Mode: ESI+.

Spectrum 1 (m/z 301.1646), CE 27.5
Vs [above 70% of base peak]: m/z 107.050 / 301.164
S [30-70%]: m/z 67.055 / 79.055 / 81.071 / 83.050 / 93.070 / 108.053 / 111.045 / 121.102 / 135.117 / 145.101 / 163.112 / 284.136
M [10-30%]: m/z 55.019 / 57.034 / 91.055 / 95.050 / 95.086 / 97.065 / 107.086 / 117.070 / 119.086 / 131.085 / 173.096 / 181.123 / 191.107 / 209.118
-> Composition C15H25O6+; not identified further.
Assigned peaks: 55.019 C3H3O+; 57.034 C3H5O+; 67.055 C5H7+; 79.055 C6H7+; 81.071 C6H9+; 83.050 C5H7O+; 91.055 C7H7+; 93.070 C7H9+; 95.050 C6H7O+; 95.086 C7H11+; 97.065 C6H9O+; 107.050 C7H7O+; 107.086 C8H11+; 111.045 C6H7O2+; 117.070 C9H9+; 119.086 C9H11+; 121.102 C9H13+; 131.085 C10H11+; 135.117 C10H15+; 145.101 C11H13+; 163.112 C11H15O+; 173.096 C12H13O+; 181.123 C11H17O2+; 191.107 C12H15O2+; 209.118 C12H17O3+; 301.164 precursor

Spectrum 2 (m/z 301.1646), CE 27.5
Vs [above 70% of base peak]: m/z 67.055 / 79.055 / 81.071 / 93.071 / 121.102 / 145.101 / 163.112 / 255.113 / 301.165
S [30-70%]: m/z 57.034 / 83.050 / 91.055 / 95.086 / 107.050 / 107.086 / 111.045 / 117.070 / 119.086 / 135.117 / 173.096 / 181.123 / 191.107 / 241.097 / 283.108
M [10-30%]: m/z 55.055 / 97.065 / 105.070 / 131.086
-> Composition C15H25O6+; not identified further.
Assigned peaks: 55.055 C4H7+; 57.034 C3H5O+; 67.055 C5H7+; 79.055 C6H7+; 81.071 C6H9+; 83.050 C5H7O+; 91.055 C7H7+; 93.071 C7H9+; 95.086 C7H11+; 97.065 C6H9O+; 105.070 C8H9+; 107.050 C7H7O+; 107.086 C8H11+; 111.045 C6H7O2+; 117.070 C9H9+; 119.086 C9H11+; 121.102 C9H13+; 131.086 C10H11+; 135.117 C10H15+; 145.101 C11H13+; 163.112 C11H15O+; 173.096 C12H13O+; 181.123 C11H17O2+; 191.107 C12H15O2+; 301.165 precursor

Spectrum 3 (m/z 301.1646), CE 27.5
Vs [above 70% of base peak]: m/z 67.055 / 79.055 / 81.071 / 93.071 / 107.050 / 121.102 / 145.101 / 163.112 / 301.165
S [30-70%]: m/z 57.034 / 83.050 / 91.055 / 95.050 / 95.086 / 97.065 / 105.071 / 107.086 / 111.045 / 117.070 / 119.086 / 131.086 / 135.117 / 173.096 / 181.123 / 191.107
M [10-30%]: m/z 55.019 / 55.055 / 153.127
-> Composition C15H25O6+; not identified further.
Assigned peaks: 55.019 C3H3O+; 55.055 C4H7+; 57.034 C3H5O+; 67.055 C5H7+; 79.055 C6H7+; 81.071 C6H9+; 83.050 C5H7O+; 91.055 C7H7+; 93.071 C7H9+; 95.050 C6H7O+; 95.086 C7H11+; 97.065 C6H9O+; 105.071 C8H9+; 107.050 C7H7O+; 107.086 C8H11+; 111.045 C6H7O2+; 117.070 C9H9+; 119.086 C9H11+; 121.102 C9H13+; 131.086 C10H11+; 135.117 C10H15+; 145.101 C11H13+; 153.127 C10H17O+; 163.112 C11H15O+; 173.096 C12H13O+; 181.123 C11H17O2+; 191.107 C12H15O2+; 301.165 precursor

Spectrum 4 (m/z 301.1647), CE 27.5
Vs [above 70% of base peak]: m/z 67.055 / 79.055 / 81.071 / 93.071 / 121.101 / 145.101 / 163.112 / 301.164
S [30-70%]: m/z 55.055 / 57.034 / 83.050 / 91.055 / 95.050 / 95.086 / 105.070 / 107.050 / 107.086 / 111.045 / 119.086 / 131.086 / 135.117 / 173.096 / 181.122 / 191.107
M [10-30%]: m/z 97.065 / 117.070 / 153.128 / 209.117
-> Composition C15H25O6+; not identified further.
Assigned peaks: 55.055 C4H7+; 57.034 C3H5O+; 67.055 C5H7+; 79.055 C6H7+; 81.071 C6H9+; 83.050 C5H7O+; 91.055 C7H7+; 93.071 C7H9+; 95.050 C6H7O+; 95.086 C7H11+; 97.065 C6H9O+; 105.070 C8H9+; 107.050 C7H7O+; 107.086 C8H11+; 111.045 C6H7O2+; 117.070 C9H9+; 119.086 C9H11+; 121.101 C9H13+; 131.086 C10H11+; 135.117 C10H15+; 145.101 C11H13+; 153.128 C10H17O+; 163.112 C11H15O+; 173.096 C12H13O+; 181.122 C11H17O2+; 191.107 C12H15O2+; 209.117 C12H17O3+; 301.164 precursor

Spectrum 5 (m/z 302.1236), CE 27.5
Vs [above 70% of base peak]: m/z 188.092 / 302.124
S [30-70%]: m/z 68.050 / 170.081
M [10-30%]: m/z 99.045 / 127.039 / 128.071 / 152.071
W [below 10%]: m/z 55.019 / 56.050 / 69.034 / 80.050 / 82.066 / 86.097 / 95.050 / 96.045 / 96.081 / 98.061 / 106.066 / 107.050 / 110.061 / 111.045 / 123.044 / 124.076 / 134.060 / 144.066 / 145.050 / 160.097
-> Composition C13H20NO7+; not identified further.
Assigned peaks: 55.019 C3H3O+; 68.050 C4H6N+; 82.066 C5H8N+; 86.097 C5H12N+; 95.050 C6H7O+; 96.045 C5H6NO+; 98.061 C5H8NO+; 99.045 C5H7O2+; 106.066 C7H8N+; 110.061 C6H8NO+; 123.044 C7H7O2+; 124.076 C7H10NO+; 127.039 C6H7O3+; 128.071 C6H10NO2+; 134.060 C8H8NO+; 145.050 C6H9O4+; 152.071 C8H10NO2+; 170.081 C8H12NO3+; 188.092 C8H14NO4+; 302.124 precursor

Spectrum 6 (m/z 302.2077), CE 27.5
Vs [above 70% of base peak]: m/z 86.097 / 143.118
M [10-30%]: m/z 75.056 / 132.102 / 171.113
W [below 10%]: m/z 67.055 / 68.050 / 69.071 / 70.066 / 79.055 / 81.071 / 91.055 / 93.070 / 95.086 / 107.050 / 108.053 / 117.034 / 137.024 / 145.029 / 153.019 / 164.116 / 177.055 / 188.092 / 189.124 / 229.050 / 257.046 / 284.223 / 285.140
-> C14H28N3O4+; most likely C14H27N3O4 as [M+H]+. No structure assigned.
Possible structures for C14H27N3O4 [M+H]+ (probability): 0.17 Gly-Ile-Ile, CCC(C)C(NC(=O)C(NC(=O)CN)C(C)CC)C(=O)O; 0.05 Gly-Leu-Ile, CCC(C)C(NC(=O)C(CC(C)C)NC(=O)CN)C(=O)O; 0.04 Gly-Ile-Leu, CCC(C)C(NC(=O)CN)C(=O)NC(CC(C)C)C(=O)O; 0.74 something else
Assigned peaks: 69.071 C5H9+; 75.056 C2H7N2O+; 86.097 C5H12N+; 107.050 C7H7O+; 132.102 C6H14NO2+; 143.118 C7H15N2O+; 171.113 C8H15N2O2+

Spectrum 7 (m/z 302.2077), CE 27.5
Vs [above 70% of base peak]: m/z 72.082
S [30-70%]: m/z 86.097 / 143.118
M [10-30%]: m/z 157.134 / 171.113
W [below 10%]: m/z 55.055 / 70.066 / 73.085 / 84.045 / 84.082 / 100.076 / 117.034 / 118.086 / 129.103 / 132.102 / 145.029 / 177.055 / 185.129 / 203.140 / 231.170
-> C14H28N3O4+; most likely C14H27N3O4 as [M+H]+. No structure assigned.
Possible structures for C14H27N3O4 [M+H]+ (probability): 0.18 Ala-Val-Ile, CCC(C)C(NC(=O)C(NC(=O)C(C)N)C(C)C)C(=O)O; 0.12 Ala-Val-Leu, CC(C)CC(NC(=O)C(NC(=O)C(C)N)C(C)C)C(=O)O; 0.70 something else
Assigned peaks: 55.055 C4H7+; 72.082 C4H10N+; 86.097 C5H12N+; 132.102 C6H14NO2+; 143.118 C7H15N2O+; 157.134 C8H17N2O+; 171.113 C8H15N2O2+; 185.129 C9H17N2O2+

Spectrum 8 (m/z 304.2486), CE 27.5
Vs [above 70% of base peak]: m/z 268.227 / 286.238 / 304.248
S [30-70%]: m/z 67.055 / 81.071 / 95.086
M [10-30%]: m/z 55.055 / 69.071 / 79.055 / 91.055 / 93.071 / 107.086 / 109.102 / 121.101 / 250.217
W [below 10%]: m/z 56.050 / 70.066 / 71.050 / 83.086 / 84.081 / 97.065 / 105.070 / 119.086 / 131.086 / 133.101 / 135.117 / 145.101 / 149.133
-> C16H34NO4+; most likely C16H33NO4 as [M+H]+. No structure assigned.
Assigned peaks: 55.055 C4H7+; 56.050 C3H6N+; 67.055 C5H7+; 69.071 C5H9+; 70.066 C4H8N+; 71.050 C4H7O+; 79.055 C6H7+; 81.071 C6H9+; 83.086 C6H11+; 84.081 C5H10N+; 91.055 C7H7+; 93.071 C7H9+; 95.086 C7H11+; 97.065 C6H9O+; 105.070 C8H9+; 107.086 C8H11+; 109.102 C8H13+; 119.086 C9H11+; 121.101 C9H13+; 131.086 C10H11+; 133.101 C10H13+; 135.117 C10H15+; 145.101 C11H13+; 250.217 C16H28NO+; 268.227 C16H30NO2+; 286.238 C16H32NO3+; 304.248 precursor

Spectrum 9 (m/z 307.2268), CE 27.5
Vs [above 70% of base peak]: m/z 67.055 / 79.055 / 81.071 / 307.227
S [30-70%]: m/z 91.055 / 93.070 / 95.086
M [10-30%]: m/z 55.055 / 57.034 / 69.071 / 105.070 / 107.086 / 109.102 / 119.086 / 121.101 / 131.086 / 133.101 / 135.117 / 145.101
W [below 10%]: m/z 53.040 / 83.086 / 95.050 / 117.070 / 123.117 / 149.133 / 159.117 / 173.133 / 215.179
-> Composition C19H31O3+; not identified further.
Assigned peaks: 53.040 C4H5+; 55.055 C4H7+; 57.034 C3H5O+; 67.055 C5H7+; 69.071 C5H9+; 79.055 C6H7+; 81.071 C6H9+; 83.086 C6H11+; 91.055 C7H7+; 93.070 C7H9+; 95.050 C6H7O+; 95.086 C7H11+; 105.070 C8H9+; 107.086 C8H11+; 109.102 C8H13+; 117.070 C9H9+; 119.086 C9H11+; 121.101 C9H13+; 123.117 C9H15+; 131.086 C10H11+; 133.101 C10H13+; 135.117 C10H15+; 145.101 C11H13+; 149.133 C11H17+; 159.117 C12H15+; 173.133 C13H17+; 215.179 C16H23+; 307.227 precursor

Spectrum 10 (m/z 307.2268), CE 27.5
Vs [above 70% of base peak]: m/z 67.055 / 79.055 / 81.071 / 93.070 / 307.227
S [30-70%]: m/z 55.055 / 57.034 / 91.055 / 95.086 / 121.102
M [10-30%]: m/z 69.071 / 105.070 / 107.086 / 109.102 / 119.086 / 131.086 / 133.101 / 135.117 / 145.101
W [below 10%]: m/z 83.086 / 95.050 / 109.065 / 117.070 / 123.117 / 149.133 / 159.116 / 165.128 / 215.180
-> Composition C19H31O3+; not identified further.
Assigned peaks: 55.055 C4H7+; 57.034 C3H5O+; 67.055 C5H7+; 69.071 C5H9+; 79.055 C6H7+; 81.071 C6H9+; 83.086 C6H11+; 91.055 C7H7+; 93.070 C7H9+; 95.050 C6H7O+; 95.086 C7H11+; 105.070 C8H9+; 107.086 C8H11+; 109.065 C7H9O+; 109.102 C8H13+; 117.070 C9H9+; 119.086 C9H11+; 121.102 C9H13+; 123.117 C9H15+; 131.086 C10H11+; 133.101 C10H13+; 135.117 C10H15+; 145.101 C11H13+; 149.133 C11H17+; 159.116 C12H15+; 165.128 C11H17O+; 215.180 C16H23+; 307.227 precursor

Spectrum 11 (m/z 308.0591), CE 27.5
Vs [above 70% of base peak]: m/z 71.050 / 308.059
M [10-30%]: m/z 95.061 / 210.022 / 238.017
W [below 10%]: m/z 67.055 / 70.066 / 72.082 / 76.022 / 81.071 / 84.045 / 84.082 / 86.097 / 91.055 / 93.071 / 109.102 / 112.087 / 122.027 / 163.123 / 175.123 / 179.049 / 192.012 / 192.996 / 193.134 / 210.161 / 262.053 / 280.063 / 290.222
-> Not annotated.

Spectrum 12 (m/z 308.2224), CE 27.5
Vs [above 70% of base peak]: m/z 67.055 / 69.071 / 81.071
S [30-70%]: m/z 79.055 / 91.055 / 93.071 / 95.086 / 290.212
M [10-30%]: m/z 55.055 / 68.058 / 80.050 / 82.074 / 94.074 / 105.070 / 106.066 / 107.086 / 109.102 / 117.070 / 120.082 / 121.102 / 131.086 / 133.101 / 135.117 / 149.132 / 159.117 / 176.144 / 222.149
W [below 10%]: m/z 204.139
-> Composition C18H30NO3+; not identified further.
Assigned peaks: 55.055 C4H7+; 67.055 C5H7+; 69.071 C5H9+; 79.055 C6H7+; 80.050 C5H6N+; 81.071 C6H9+; 91.055 C7H7+; 93.071 C7H9+; 95.086 C7H11+; 105.070 C8H9+; 106.066 C7H8N+; 107.086 C8H11+; 109.102 C8H13+; 117.070 C9H9+; 120.082 C8H10N+; 121.102 C9H13+; 131.086 C10H11+; 133.101 C10H13+; 135.117 C10H15+; 149.132 C11H17+; 159.117 C12H15+; 176.144 C12H18N+; 204.139 C13H18NO+; 222.149 C13H20NO2+; 290.212 C18H28NO2+

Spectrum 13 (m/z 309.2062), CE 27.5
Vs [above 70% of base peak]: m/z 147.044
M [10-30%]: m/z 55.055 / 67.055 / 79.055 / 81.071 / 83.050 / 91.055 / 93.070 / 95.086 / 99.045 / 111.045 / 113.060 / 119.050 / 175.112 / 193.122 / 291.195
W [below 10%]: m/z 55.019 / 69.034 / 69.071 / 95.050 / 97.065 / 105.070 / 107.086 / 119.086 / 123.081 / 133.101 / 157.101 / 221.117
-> C18H29O4+; most likely C18H28O4 as [M+H]+. No structure assigned.
Assigned peaks: 55.019 C3H3O+; 55.055 C4H7+; 67.055 C5H7+; 69.034 C4H5O+; 69.071 C5H9+; 79.055 C6H7+; 81.071 C6H9+; 83.050 C5H7O+; 91.055 C7H7+; 93.070 C7H9+; 95.050 C6H7O+; 95.086 C7H11+; 97.065 C6H9O+; 99.045 C5H7O2+; 105.070 C8H9+; 107.086 C8H11+; 111.045 C6H7O2+; 113.060 C6H9O2+; 119.050 C8H7O+; 119.086 C9H11+; 123.081 C8H11O+; 133.101 C10H13+; 147.044 C9H7O2+; 157.101 C12H13+; 175.112 C12H15O+; 193.122 C12H17O2+

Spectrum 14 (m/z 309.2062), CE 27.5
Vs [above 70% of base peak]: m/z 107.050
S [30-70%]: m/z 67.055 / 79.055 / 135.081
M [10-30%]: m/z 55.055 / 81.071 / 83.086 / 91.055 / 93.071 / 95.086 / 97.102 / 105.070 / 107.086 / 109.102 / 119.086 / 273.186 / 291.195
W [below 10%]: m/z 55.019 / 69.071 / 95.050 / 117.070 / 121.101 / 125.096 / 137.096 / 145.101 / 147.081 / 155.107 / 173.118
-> Composition C18H29O4+; not identified further.
Assigned peaks: 55.019 C3H3O+; 55.055 C4H7+; 67.055 C5H7+; 69.071 C5H9+; 79.055 C6H7+; 81.071 C6H9+; 83.086 C6H11+; 91.055 C7H7+; 93.071 C7H9+; 95.050 C6H7O+; 95.086 C7H11+; 97.102 C7H13+; 105.070 C8H9+; 107.050 C7H7O+; 107.086 C8H11+; 109.102 C8H13+; 117.070 C9H9+; 119.086 C9H11+; 121.101 C9H13+; 125.096 C8H13O+; 135.081 C9H11O+; 137.096 C9H13O+; 145.101 C11H13+; 147.081 C10H11O+; 155.107 C9H15O2+; 173.118 C9H17O3+; 273.186 C18H25O2+

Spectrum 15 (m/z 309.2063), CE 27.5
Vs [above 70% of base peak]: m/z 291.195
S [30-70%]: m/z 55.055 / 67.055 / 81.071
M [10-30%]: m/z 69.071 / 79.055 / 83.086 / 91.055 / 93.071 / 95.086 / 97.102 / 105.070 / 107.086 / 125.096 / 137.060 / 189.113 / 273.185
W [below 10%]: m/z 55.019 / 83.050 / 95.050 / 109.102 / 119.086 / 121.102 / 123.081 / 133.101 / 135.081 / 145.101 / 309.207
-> Composition C18H29O4+; not identified further.
Assigned peaks: 55.019 C3H3O+; 55.055 C4H7+; 67.055 C5H7+; 69.071 C5H9+; 79.055 C6H7+; 81.071 C6H9+; 83.050 C5H7O+; 83.086 C6H11+; 91.055 C7H7+; 93.071 C7H9+; 95.050 C6H7O+; 95.086 C7H11+; 97.102 C7H13+; 105.070 C8H9+; 107.086 C8H11+; 109.102 C8H13+; 119.086 C9H11+; 121.102 C9H13+; 123.081 C8H11O+; 125.096 C8H13O+; 133.101 C10H13+; 135.081 C9H11O+; 137.060 C8H9O2+; 145.101 C11H13+; 189.113 C9H17O4+; 273.185 C18H25O2+; 291.195 C18H27O3+; 309.207 precursor

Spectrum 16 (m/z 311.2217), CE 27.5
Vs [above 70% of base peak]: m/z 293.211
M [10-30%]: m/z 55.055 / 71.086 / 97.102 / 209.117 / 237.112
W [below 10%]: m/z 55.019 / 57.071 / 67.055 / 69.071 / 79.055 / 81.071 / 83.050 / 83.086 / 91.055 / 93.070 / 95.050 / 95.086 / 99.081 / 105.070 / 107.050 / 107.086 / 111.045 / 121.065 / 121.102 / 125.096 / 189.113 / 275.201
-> Composition C18H31O4+; not identified further.
Assigned peaks: 55.055 C4H7+; 57.071 C4H9+; 67.055 C5H7+; 69.071 C5H9+; 71.086 C5H11+; 79.055 C6H7+; 81.071 C6H9+; 83.086 C6H11+; 91.055 C7H7+; 93.070 C7H9+; 95.086 C7H11+; 97.102 C7H13+; 99.081 C6H11O+; 107.086 C8H11+; 111.045 C6H7O2+; 121.065 C8H9O+; 125.096 C8H13O+; 209.117 C12H17O3+; 275.201 C18H27O2+; 293.211 C18H29O3+

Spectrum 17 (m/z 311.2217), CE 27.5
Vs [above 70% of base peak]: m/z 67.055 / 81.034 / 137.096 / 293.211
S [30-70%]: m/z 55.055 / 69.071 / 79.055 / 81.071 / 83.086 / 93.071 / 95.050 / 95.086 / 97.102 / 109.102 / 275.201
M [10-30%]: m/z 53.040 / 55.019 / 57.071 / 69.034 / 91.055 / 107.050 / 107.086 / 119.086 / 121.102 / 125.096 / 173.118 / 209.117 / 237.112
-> Composition C18H31O4+; not identified further.
Assigned peaks: 53.040 C4H5+; 55.019 C3H3O+; 55.055 C4H7+; 57.071 C4H9+; 67.055 C5H7+; 69.034 C4H5O+; 69.071 C5H9+; 79.055 C6H7+; 81.034 C5H5O+; 81.071 C6H9+; 83.086 C6H11+; 91.055 C7H7+; 93.071 C7H9+; 95.050 C6H7O+; 95.086 C7H11+; 97.102 C7H13+; 107.050 C7H7O+; 107.086 C8H11+; 109.102 C8H13+; 119.086 C9H11+; 121.102 C9H13+; 125.096 C8H13O+; 137.096 C9H13O+; 173.118 C9H17O3+; 209.117 C12H17O3+; 275.201 C18H27O2+; 293.211 C18H29O3+

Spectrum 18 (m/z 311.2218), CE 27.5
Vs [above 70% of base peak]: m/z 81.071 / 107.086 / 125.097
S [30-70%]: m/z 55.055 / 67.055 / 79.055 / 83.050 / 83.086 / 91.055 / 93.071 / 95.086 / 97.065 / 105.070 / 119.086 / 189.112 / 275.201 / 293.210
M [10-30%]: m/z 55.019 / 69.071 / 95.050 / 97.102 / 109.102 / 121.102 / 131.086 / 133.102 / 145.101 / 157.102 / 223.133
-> Composition C18H31O4+; not identified further.
Assigned peaks: 55.019 C3H3O+; 55.055 C4H7+; 67.055 C5H7+; 69.071 C5H9+; 79.055 C6H7+; 81.071 C6H9+; 83.050 C5H7O+; 83.086 C6H11+; 91.055 C7H7+; 93.071 C7H9+; 95.050 C6H7O+; 95.086 C7H11+; 97.065 C6H9O+; 97.102 C7H13+; 105.070 C8H9+; 107.086 C8H11+; 109.102 C8H13+; 119.086 C9H11+; 121.102 C9H13+; 125.097 C8H13O+; 131.086 C10H11+; 133.102 C10H13+; 145.101 C11H13+; 157.102 C12H13+; 189.112 C9H17O4+; 275.201 C18H27O2+

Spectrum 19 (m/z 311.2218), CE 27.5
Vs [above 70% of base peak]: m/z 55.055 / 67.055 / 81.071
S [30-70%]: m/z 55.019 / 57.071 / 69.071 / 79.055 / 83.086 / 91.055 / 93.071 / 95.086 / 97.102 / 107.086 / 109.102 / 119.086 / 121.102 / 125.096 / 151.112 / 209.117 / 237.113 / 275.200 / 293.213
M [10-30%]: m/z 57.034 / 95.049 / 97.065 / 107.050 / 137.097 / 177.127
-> Composition C18H31O4+; not identified further.
Assigned peaks: 55.019 C3H3O+; 55.055 C4H7+; 57.034 C3H5O+; 57.071 C4H9+; 67.055 C5H7+; 69.071 C5H9+; 79.055 C6H7+; 81.071 C6H9+; 83.086 C6H11+; 91.055 C7H7+; 93.071 C7H9+; 95.049 C6H7O+; 95.086 C7H11+; 97.065 C6H9O+; 97.102 C7H13+; 107.050 C7H7O+; 107.086 C8H11+; 109.102 C8H13+; 119.086 C9H11+; 121.102 C9H13+; 125.096 C8H13O+; 137.097 C9H13O+; 151.112 C10H15O+; 177.127 C12H17O+; 209.117 C12H17O3+; 293.213 C18H29O3+

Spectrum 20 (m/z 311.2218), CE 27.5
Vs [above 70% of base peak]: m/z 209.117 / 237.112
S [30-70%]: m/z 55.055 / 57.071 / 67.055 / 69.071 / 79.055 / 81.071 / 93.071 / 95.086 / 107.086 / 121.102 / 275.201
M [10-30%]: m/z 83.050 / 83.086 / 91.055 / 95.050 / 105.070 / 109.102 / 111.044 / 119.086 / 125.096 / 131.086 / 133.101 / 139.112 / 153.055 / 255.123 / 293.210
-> Composition C18H31O4+; not identified further.
Assigned peaks: 55.055 C4H7+; 57.071 C4H9+; 67.055 C5H7+; 69.071 C5H9+; 79.055 C6H7+; 81.071 C6H9+; 83.050 C5H7O+; 83.086 C6H11+; 91.055 C7H7+; 93.071 C7H9+; 95.050 C6H7O+; 95.086 C7H11+; 105.070 C8H9+; 107.086 C8H11+; 109.102 C8H13+; 111.044 C6H7O2+; 119.086 C9H11+; 121.102 C9H13+; 125.096 C8H13O+; 131.086 C10H11+; 133.101 C10H13+; 139.112 C9H15O+; 153.055 C8H9O3+; 209.117 C12H17O3+; 275.201 C18H27O2+

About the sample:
Species named by the depositors: Lycium chinense
MS platform: Q Exactive
Data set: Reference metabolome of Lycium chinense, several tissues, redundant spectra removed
